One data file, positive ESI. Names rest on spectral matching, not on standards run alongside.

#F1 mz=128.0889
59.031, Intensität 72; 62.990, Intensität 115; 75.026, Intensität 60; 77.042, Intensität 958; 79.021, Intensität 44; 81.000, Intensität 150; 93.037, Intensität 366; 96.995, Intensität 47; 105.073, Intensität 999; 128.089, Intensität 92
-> Unknown. tR 826 s.

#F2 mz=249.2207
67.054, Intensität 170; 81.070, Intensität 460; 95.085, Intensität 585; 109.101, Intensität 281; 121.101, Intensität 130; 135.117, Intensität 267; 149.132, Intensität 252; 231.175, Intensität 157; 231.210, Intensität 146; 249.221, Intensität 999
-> Main product ions: 109.101 C8H13+, 95.085 C7H11+, 81.070 C6H9+. Composition C17H29O+; not identified further. tR 846 s.

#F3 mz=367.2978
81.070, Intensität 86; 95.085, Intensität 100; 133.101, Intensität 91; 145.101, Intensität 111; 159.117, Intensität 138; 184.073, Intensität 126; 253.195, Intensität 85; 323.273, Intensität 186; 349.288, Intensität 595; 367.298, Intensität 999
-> Composition C26H39O+; not identified further. tR 824 s.

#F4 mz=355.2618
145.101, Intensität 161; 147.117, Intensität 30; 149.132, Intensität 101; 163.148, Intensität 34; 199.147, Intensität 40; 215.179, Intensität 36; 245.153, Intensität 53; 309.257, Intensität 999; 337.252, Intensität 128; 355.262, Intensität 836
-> Main product ions: 309.257 C23H33+, 145.101 C11H13+. Composition C24H35O2+; not identified further. tR 848 s.

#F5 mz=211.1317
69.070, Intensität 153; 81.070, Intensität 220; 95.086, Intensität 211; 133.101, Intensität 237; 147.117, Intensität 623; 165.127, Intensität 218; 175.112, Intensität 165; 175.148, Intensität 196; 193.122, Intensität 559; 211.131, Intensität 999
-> [M+H]+ of C12H18O3. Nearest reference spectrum Jasmonic acid, CCC=CCC1C(=O)CCC1CC(=O)O; the fit is partial, so an isomer is as likely. tR 822 s.

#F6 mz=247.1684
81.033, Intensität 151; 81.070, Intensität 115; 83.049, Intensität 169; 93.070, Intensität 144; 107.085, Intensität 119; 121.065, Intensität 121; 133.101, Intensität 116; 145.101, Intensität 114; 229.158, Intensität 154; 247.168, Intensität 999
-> Main product ions: 229.158 C16H21O+, 83.049 C5H7O+. Composition C16H23O2+; not identified further. tR 829 s.

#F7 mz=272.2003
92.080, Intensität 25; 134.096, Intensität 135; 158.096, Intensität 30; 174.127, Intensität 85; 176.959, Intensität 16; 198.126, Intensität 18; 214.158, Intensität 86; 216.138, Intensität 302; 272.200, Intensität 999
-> Likely formula C18H25NO ([M+H]+, ion C18H26NO+). tR 841 s.

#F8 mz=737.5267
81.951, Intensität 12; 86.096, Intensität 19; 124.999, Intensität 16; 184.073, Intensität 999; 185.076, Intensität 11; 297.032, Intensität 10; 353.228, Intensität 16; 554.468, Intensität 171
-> Unassigned. tR 978 s.

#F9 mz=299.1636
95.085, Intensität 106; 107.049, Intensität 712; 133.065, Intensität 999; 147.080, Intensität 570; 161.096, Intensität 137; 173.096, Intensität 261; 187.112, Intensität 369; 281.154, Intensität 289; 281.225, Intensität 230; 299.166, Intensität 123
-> Main product ions: 133.065 C9H9O+, 107.049 C7H7O+. Composition C19H23O3+; not identified further. tR 823 s.

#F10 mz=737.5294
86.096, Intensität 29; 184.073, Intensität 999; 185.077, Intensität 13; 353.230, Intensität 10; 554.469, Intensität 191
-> No confident match or formula. tR 869 s.

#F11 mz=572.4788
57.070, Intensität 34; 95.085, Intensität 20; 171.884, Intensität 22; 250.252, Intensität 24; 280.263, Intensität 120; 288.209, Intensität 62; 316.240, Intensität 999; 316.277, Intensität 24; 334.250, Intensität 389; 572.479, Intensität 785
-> Formula only (level 4): C33H66NO4P, [M+H]+. tR 1022 s.

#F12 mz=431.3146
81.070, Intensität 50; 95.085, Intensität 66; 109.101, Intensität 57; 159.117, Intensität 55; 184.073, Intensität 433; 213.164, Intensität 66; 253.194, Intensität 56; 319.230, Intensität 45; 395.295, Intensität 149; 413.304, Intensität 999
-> Precursor ion composition C27H43O4+; no structure assigned. tR 829 s.

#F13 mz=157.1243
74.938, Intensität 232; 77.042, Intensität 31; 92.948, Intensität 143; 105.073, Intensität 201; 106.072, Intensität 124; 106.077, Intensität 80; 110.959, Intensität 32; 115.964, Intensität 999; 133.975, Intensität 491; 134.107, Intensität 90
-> No confident match or formula. tR 828 s.

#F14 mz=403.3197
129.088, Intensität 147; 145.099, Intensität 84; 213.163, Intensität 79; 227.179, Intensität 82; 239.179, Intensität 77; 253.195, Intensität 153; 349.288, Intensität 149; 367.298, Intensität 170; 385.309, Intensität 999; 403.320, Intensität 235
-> Composition C26H43O3+; not identified further. Likely class: Steroids and steroid derivatives. tR 822 s.

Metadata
Organism or sample type: Homo sapiens
Run details: extract: lyophilized; material: stool; treatment: omnivore diet; method: LC-MS/MS positive, data-dependent MS2 setting IE2
Data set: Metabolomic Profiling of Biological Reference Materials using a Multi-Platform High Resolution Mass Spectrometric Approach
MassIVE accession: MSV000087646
